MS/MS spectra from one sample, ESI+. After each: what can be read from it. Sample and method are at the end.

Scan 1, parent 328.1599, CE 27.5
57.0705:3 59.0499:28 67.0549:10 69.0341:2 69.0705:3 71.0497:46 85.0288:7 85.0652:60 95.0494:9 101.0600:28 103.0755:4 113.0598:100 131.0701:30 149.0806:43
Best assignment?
Formula C12H22O9 ([M+NH4]+), rings plus double bonds: 2. No structure assigned.
Peaks:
59.0499: C3H7O+
67.0549: C5H7+
71.0497: C4H7O+
85.0288: C4H5O2+
85.0652: C5H9O+
95.0494: C6H7O+
101.0600: C5H9O2+
113.0598: C6H9O2+
131.0701: C6H11O3+
149.0806: C6H13O4+

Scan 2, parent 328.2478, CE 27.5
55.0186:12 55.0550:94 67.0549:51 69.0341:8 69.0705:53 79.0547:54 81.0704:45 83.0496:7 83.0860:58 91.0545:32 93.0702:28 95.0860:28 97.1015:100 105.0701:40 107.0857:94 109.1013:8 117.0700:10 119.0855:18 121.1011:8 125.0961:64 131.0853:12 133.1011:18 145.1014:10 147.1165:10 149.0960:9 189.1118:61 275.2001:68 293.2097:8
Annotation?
C18H34NO4+; most likely C18H30O4 as [M+NH4]+. No structure assigned.
Peaks:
55.0186: C3H3O+
55.0550: C4H7+
67.0549: C5H7+
69.0341: C4H5O+
69.0705: C5H9+
79.0547: C6H7+
81.0704: C6H9+
83.0496: C5H7O+
83.0860: C6H11+
91.0545: C7H7+
93.0702: C7H9+
95.0860: C7H11+
97.1015: C7H13+
105.0701: C8H9+
107.0857: C8H11+
109.1013: C8H13+
117.0700: C9H9+
119.0855: C9H11+
121.1011: C9H13+
125.0961: C8H13O+
131.0853: C10H11+
133.1011: C10H13+
145.1014: C11H13+
147.1165: C11H15+
149.0960: C10H13O+
189.1118: C9H17O4+
275.2001: C18H27O2+ loss of 2 H2O + NH3

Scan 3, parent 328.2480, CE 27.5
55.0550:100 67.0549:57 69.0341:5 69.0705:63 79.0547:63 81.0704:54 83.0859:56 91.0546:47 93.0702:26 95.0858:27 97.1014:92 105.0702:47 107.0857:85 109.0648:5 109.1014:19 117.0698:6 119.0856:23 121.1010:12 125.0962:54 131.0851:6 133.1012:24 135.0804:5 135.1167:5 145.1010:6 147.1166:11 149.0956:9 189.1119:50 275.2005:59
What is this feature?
C18H34NO4+; most likely C18H30O4 as [M+NH4]+. No structure assigned.
Peaks:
55.0550: C4H7+
67.0549: C5H7+
69.0341: C4H5O+
69.0705: C5H9+
79.0547: C6H7+
81.0704: C6H9+
83.0859: C6H11+
91.0546: C7H7+
93.0702: C7H9+
95.0858: C7H11+
97.1014: C7H13+
105.0702: C8H9+
107.0857: C8H11+
109.0648: C7H9O+
109.1014: C8H13+
117.0698: C9H9+
119.0856: C9H11+
121.1010: C9H13+
125.0962: C8H13O+
131.0851: C10H11+
133.1012: C10H13+
135.0804: C9H11O+
135.1167: C10H15+
145.1010: C11H13+
147.1166: C11H15+
149.0956: C10H13O+
189.1119: C9H17O4+
275.2005: C18H27O2+ loss of 2 H2O + NH3

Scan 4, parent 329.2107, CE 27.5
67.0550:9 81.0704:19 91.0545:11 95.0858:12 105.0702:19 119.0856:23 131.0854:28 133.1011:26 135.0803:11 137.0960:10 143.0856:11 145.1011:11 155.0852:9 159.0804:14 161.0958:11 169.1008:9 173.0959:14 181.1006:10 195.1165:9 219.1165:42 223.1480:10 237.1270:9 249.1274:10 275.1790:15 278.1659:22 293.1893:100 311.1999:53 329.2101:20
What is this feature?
Ion formula C21H29O3+; adduct and structure open.
Peaks:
67.0550: C5H7+
81.0704: C6H9+
91.0545: C7H7+
95.0858: C7H11+
105.0702: C8H9+
119.0856: C9H11+
131.0854: C10H11+
133.1011: C10H13+
135.0803: C9H11O+
137.0960: C9H13O+
143.0856: C11H11+
145.1011: C11H13+
155.0852: C12H11+
159.0804: C11H11O+
161.0958: C11H13O+
169.1008: C13H13+
173.0959: C12H13O+
181.1006: C14H13+
195.1165: C15H15+
223.1480: C17H19+
249.1274: C18H17O+ loss of C3H12O2
275.1790: C21H23+ loss of 3 H2O
278.1659: C20H22O+•
293.1893: C21H25O+ loss of 2 H2O
311.1999: C21H27O2+ loss of H2O
329.2101: C21H29O3+ (precursor)

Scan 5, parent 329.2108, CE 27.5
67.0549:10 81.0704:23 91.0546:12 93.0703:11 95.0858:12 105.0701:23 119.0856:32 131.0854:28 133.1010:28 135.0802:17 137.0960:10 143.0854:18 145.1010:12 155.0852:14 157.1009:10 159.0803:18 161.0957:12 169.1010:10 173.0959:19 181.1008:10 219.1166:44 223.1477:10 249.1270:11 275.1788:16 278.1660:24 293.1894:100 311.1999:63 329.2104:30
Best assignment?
Ion formula C21H29O3+; adduct and structure open.
Peaks:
67.0549: C5H7+
81.0704: C6H9+
91.0546: C7H7+
93.0703: C7H9+
95.0858: C7H11+
105.0701: C8H9+
119.0856: C9H11+
131.0854: C10H11+
133.1010: C10H13+
135.0802: C9H11O+
137.0960: C9H13O+
143.0854: C11H11+
145.1010: C11H13+
155.0852: C12H11+
157.1009: C12H13+
159.0803: C11H11O+
161.0957: C11H13O+
169.1010: C13H13+
173.0959: C12H13O+
181.1008: C14H13+
223.1477: C17H19+
249.1270: C18H17O+ loss of C3H12O2
275.1788: C21H23+ loss of 3 H2O
278.1660: C20H22O+•
293.1894: C21H25O+ loss of 2 H2O
311.1999: C21H27O2+ loss of H2O
329.2104: C21H29O3+ (precursor)

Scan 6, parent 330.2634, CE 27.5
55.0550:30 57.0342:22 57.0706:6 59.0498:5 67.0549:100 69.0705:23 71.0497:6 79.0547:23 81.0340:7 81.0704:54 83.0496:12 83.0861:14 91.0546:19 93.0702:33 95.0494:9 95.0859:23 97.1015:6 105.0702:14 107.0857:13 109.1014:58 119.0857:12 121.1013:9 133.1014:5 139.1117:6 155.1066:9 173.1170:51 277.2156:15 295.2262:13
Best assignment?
C18H36NO4+; most likely C18H32O4 as [M+NH4]+. No structure assigned.
Peaks:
55.0550: C4H7+
57.0342: C3H5O+
57.0706: C4H9+
59.0498: C3H7O+
67.0549: C5H7+
69.0705: C5H9+
71.0497: C4H7O+
79.0547: C6H7+
81.0340: C5H5O+
81.0704: C6H9+
83.0496: C5H7O+
83.0861: C6H11+
91.0546: C7H7+
93.0702: C7H9+
95.0494: C6H7O+
95.0859: C7H11+
97.1015: C7H13+
105.0702: C8H9+
107.0857: C8H11+
109.1014: C8H13+
119.0857: C9H11+
121.1013: C9H13+
133.1014: C10H13+
139.1117: C9H15O+
155.1066: C9H15O2+
173.1170: C9H17O3+
277.2156: C18H29O2+ loss of 2 H2O + NH3
295.2262: C18H31O3+ loss of H2O + NH3

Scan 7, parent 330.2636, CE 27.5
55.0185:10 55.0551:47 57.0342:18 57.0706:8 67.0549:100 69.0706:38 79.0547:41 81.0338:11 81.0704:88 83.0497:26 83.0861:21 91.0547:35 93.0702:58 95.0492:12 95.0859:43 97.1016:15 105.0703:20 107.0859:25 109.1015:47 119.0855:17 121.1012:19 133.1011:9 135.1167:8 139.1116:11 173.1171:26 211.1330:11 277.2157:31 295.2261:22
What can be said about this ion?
C18H36NO4+; most likely C18H32O4 as [M+NH4]+. No structure assigned.
Peaks:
55.0185: C3H3O+
55.0551: C4H7+
57.0342: C3H5O+
57.0706: C4H9+
67.0549: C5H7+
69.0706: C5H9+
79.0547: C6H7+
81.0338: C5H5O+
81.0704: C6H9+
83.0497: C5H7O+
83.0861: C6H11+
91.0547: C7H7+
93.0702: C7H9+
95.0492: C6H7O+
95.0859: C7H11+
97.1016: C7H13+
105.0703: C8H9+
107.0859: C8H11+
109.1015: C8H13+
119.0855: C9H11+
121.1012: C9H13+
133.1011: C10H13+
135.1167: C10H15+
139.1116: C9H15O+
173.1171: C9H17O3+
277.2157: C18H29O2+ loss of 2 H2O + NH3
295.2261: C18H31O3+ loss of H2O + NH3

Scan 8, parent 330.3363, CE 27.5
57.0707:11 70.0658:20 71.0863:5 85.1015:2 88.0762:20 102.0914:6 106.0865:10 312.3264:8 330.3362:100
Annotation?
Ion formula C20H44NO2+; adduct and structure open.
Peaks:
57.0707: C4H9+
71.0863: C5H11+
85.1015: C6H13+
312.3264: C20H42NO+ loss of H2O
330.3362: C20H44NO2+ (precursor)

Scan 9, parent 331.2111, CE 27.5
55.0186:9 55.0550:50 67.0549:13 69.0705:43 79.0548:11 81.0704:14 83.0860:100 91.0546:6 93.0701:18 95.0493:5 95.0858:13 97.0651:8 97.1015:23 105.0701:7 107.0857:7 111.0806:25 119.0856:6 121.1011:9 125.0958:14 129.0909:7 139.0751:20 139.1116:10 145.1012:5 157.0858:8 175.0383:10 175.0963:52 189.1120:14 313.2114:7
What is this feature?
C17H31O6+; most likely C17H30O6 as [M+H]+. No structure assigned.
Ranked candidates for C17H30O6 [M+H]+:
O=C(O)CCCCCCCCOC(=O)CCCCCCC(=O)O (in silico): 0.13
8-(octanoyloxymethoxy)-8-oxooctanoic acid, CCCCCCCC(=O)OCOC(=O)CCCCCCC(=O)O: 0.06
O=C(O)CCCCCCCOC(=O)CCCCCCCC(=O)O (in silico): 0.03
none of these: 0.78
Peaks:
55.0186: C3H3O+
55.0550: C4H7+
67.0549: C5H7+
69.0705: C5H9+
79.0548: C6H7+
81.0704: C6H9+
83.0860: C6H11+
91.0546: C7H7+
93.0701: C7H9+
95.0493: C6H7O+
95.0858: C7H11+
97.0651: C6H9O+
97.1015: C7H13+
105.0701: C8H9+
107.0857: C8H11+
111.0806: C7H11O+
119.0856: C9H11+
121.1011: C9H13+
125.0958: C8H13O+
129.0909: C7H13O2+
139.0751: C8H11O2+
139.1116: C9H15O+
145.1012: C11H13+
157.0858: C8H13O3+
175.0963: C8H15O4+
189.1120: C9H17O4+

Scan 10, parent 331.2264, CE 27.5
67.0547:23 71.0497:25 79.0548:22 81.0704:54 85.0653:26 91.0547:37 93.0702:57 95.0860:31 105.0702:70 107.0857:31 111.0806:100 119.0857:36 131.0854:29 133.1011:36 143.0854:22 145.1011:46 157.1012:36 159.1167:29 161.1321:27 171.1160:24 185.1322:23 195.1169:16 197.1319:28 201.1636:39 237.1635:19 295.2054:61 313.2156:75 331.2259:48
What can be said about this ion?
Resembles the [M+H-H2O]+ spectrum of FA 20:5;O (m/z 301.2162); the precursor differs by +CH2O. 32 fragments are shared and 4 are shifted. That gives C21H31O3+. Treat the relationship as a lead only.
Peaks:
67.0547: C5H7+
79.0548: C6H7+
81.0704: C6H9+
85.0653: C5H9O+
91.0547: C7H7+
93.0702: C7H9+
95.0860: C7H11+
105.0702: C8H9+
107.0857: C8H11+
111.0806: C7H11O+
119.0857: C9H11+
131.0854: C10H11+
133.1011: C10H13+
143.0854: C11H11+
145.1011: C11H13+
157.1012: C12H13+
159.1167: C12H15+
161.1321: C12H17+
185.1322: C14H17+
197.1319: C15H17+
201.1636: C15H21+
237.1635: C18H21+ loss of C3H10O3
295.2054: C21H27O+ loss of 2 H2O
313.2156: C21H29O2+ loss of H2O
331.2259: C21H31O3+ (precursor)

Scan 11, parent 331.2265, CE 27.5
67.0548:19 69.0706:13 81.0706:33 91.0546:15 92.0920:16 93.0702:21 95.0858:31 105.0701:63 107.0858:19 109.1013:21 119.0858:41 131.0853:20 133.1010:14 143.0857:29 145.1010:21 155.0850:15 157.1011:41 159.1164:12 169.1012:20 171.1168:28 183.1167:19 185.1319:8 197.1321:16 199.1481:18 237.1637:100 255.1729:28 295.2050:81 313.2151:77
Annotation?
Ion formula C21H31O3+; adduct and structure open.
Ranked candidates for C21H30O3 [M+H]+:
CC12CCC3C4CCC(=O)CC4CCC3C1CCC21CCC(=O)O1: 0.07
11alpha,12alpha-Epoxy-5beta-pregnane-3,20-dione, CC(=O)C1CCC2C3CCC4CC(=O)CCC4(C)C3C3OC3C12C: 0.04
none of these: 0.89
Peaks:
67.0548: C5H7+
69.0706: C5H9+
81.0706: C6H9+
91.0546: C7H7+
93.0702: C7H9+
95.0858: C7H11+
105.0701: C8H9+
107.0858: C8H11+
109.1013: C8H13+
119.0858: C9H11+
131.0853: C10H11+
133.1010: C10H13+
143.0857: C11H11+
145.1010: C11H13+
155.0850: C12H11+
157.1011: C12H13+
159.1164: C12H15+
169.1012: C13H13+
171.1168: C13H15+
183.1167: C14H15+
185.1319: C14H17+
197.1321: C15H17+
199.1481: C15H19+
237.1637: C18H21+ loss of C3H10O3
295.2050: C21H27O+ loss of 2 H2O

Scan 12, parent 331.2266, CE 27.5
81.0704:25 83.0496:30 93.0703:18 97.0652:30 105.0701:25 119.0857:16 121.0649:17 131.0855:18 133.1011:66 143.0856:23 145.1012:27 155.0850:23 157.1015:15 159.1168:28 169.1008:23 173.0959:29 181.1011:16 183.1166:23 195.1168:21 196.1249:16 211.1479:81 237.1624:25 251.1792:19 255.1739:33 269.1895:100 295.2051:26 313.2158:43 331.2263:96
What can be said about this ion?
Ion formula C21H31O3+; adduct and structure open.
Peaks:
81.0704: C6H9+
83.0496: C5H7O+
93.0703: C7H9+
97.0652: C6H9O+
105.0701: C8H9+
119.0857: C9H11+
121.0649: C8H9O+
131.0855: C10H11+
133.1011: C10H13+
143.0856: C11H11+
145.1012: C11H13+
155.0850: C12H11+
157.1015: C12H13+
159.1168: C12H15+
169.1008: C13H13+
173.0959: C12H13O+
181.1011: C14H13+
183.1166: C14H15+
196.1249: C15H16+•
211.1479: C16H19+
251.1792: C19H23+ loss of C2H8O3
255.1739: C18H23O+ loss of C3H8O2
269.1895: C19H25O+ loss of C2H6O2
295.2051: C21H27O+ loss of 2 H2O
313.2158: C21H29O2+ loss of H2O
331.2263: C21H31O3+ (precursor)

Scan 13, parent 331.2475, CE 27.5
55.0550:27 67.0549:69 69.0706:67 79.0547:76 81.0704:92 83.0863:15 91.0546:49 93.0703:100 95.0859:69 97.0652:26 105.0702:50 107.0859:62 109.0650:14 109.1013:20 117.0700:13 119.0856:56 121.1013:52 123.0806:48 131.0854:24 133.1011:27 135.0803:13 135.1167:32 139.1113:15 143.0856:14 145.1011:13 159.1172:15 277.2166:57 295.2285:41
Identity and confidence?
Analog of FA 18:1;O2; mass difference +15.9949, +O. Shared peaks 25, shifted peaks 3. Formula C18H34O5, [M+H]+. The formula is firmer than the structure.
Peaks:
55.0550: C4H7+
67.0549: C5H7+
69.0706: C5H9+
79.0547: C6H7+
81.0704: C6H9+
83.0863: C6H11+
91.0546: C7H7+
93.0703: C7H9+
95.0859: C7H11+
97.0652: C6H9O+
105.0702: C8H9+
107.0859: C8H11+
109.0650: C7H9O+
109.1013: C8H13+
117.0700: C9H9+
119.0856: C9H11+
121.1013: C9H13+
123.0806: C8H11O+
131.0854: C10H11+
135.0803: C9H11O+
135.1167: C10H15+
139.1113: C9H15O+
145.1011: C11H13+
159.1172: C12H15+
277.2166: C18H29O2+ loss of 3 H2O

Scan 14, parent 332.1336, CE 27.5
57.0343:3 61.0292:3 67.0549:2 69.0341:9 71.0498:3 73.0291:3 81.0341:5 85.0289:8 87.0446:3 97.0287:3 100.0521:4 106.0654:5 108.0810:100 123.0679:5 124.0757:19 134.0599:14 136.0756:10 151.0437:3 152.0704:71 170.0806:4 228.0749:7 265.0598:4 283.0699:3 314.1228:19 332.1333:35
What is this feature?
Ion formula C14H22NO8+; adduct and structure open.
Peaks:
69.0341: C4H5O+
81.0341: C5H5O+
85.0289: C4H5O2+
106.0654: C7H8N+
108.0810: C7H10N+
124.0757: C7H10NO+
134.0599: C8H8NO+
136.0756: C8H10NO+
152.0704: C8H10NO2+
170.0806: C8H12NO3+
314.1228: C14H20NO7+ loss of H2O
332.1333: C14H22NO8+ (precursor)

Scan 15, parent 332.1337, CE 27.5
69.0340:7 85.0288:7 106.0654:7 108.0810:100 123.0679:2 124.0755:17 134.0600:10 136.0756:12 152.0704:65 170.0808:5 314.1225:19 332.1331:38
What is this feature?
Ion formula C14H22NO8+; adduct and structure open. Class: Pyridines and derivatives.
Peaks:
69.0340: C4H5O+
85.0288: C4H5O2+
106.0654: C7H8N+
108.0810: C7H10N+
124.0755: C7H10NO+
134.0600: C8H8NO+
136.0756: C8H10NO+
152.0704: C8H10NO2+
170.0808: C8H12NO3+
332.1331: C14H22NO8+ (precursor)

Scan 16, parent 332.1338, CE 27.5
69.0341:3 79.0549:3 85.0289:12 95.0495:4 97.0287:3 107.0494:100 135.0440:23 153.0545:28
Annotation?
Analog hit: 3-[4-[(2S,3R,4S,5S,6R)-3,4,5-trihydroxy-6-(hydroxymethyl)oxan-2-yl]oxyphenyl]prop-2-enoic acid | O=C(O)C=Cc1ccc(OC2OC(CO)C(O)C(O)C2O)cc1 | [M+NH4]+ | delta -12.0000 | -C. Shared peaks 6, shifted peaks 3. Formula C14H18O8, [M+NH4]+. The scaffold is a hypothesis.
Peaks:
69.0341: C4H5O+
79.0549: C6H7+
85.0289: C4H5O2+
95.0495: C6H7O+
97.0287: C5H5O2+
107.0494: C7H7O+
135.0440: C8H7O2+

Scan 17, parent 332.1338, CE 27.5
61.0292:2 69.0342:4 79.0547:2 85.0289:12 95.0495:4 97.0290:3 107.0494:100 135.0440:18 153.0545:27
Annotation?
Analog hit: 3-[4-[(2S,3R,4S,5S,6R)-3,4,5-trihydroxy-6-(hydroxymethyl)oxan-2-yl]oxyphenyl]prop-2-enoic acid | O=C(O)C=Cc1ccc(OC2OC(CO)C(O)C(O)C2O)cc1 | [M+NH4]+ | delta -12.0000 | -C. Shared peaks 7, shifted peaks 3. That gives C14H18O8 ([M+NH4]+). Treat the relationship as a lead only.
Peaks:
61.0292: C2H5O2+
69.0342: C4H5O+
79.0547: C6H7+
85.0289: C4H5O2+
95.0495: C6H7O+
97.0290: C5H5O2+
107.0494: C7H7O+
135.0440: C8H7O2+

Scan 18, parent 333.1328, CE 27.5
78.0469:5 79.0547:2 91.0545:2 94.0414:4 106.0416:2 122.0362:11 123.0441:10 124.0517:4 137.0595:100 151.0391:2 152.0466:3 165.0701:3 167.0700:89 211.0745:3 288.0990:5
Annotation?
Ion formula C18H21O6+; adduct and structure open.
Peaks:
122.0362: C7H6O2+•
123.0441: C7H7O2+
137.0595: C8H9O2+
167.0700: C9H11O3+

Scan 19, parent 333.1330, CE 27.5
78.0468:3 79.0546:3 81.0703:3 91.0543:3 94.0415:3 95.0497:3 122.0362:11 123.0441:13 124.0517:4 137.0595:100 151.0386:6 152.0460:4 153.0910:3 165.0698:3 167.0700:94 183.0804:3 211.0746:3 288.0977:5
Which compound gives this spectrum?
Ion formula C18H21O6+; adduct and structure open.
Peaks:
122.0362: C7H6O2+•
123.0441: C7H7O2+
137.0595: C8H9O2+
151.0386: C8H7O3+
167.0700: C9H11O3+

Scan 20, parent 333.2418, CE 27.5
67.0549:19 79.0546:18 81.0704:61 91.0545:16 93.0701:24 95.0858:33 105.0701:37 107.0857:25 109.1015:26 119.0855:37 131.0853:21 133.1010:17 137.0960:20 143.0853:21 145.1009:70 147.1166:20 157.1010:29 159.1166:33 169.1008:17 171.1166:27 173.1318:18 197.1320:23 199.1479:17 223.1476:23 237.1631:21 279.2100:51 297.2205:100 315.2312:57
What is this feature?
C21H33O3+; most likely C21H32O3 as [M+H]+. No structure assigned. Class: Steroids and steroid derivatives.
Ranked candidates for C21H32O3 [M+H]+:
Alfaxalone, CC(=O)C1CCC2C3CCC4CC(O)CCC4(C)C3C(=O)CC12C: 0.30
CC(=O)C1=CCC2C3CCC4CC(O)C(O)CC4(C)C3CCC12C: 0.13
21-Hydroxypregnenolone, CC12CCC(O)CC1=CCC1C2CCC2(C)C(C(=O)CO)CCC12: 0.12
CC(=O)C1CCC2C3CC(O)=C4CC(O)CCC4(C)C3CCC12C: 0.08
none of these: 0.37
Peaks:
67.0549: C5H7+
79.0546: C6H7+
81.0704: C6H9+
91.0545: C7H7+
93.0701: C7H9+
95.0858: C7H11+
105.0701: C8H9+
107.0857: C8H11+
109.1015: C8H13+
119.0855: C9H11+
131.0853: C10H11+
133.1010: C10H13+
137.0960: C9H13O+
143.0853: C11H11+
145.1009: C11H13+
147.1166: C11H15+
157.1010: C12H13+
159.1166: C12H15+
169.1008: C13H13+
171.1166: C13H15+
173.1318: C13H17+
199.1479: C15H19+
237.1631: C18H21+ loss of C3H12O3
279.2100: C21H27+ loss of 3 H2O
297.2205: C21H29O+ loss of 2 H2O
315.2312: C21H31O2+ loss of H2O

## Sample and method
Species named by the depositors: Crataegus pinnatifida
Mass spectrometer: Q Exactive
Dataset: Reference metabolome of Crataegus pinnatifida, several tissues, redundant spectra removed
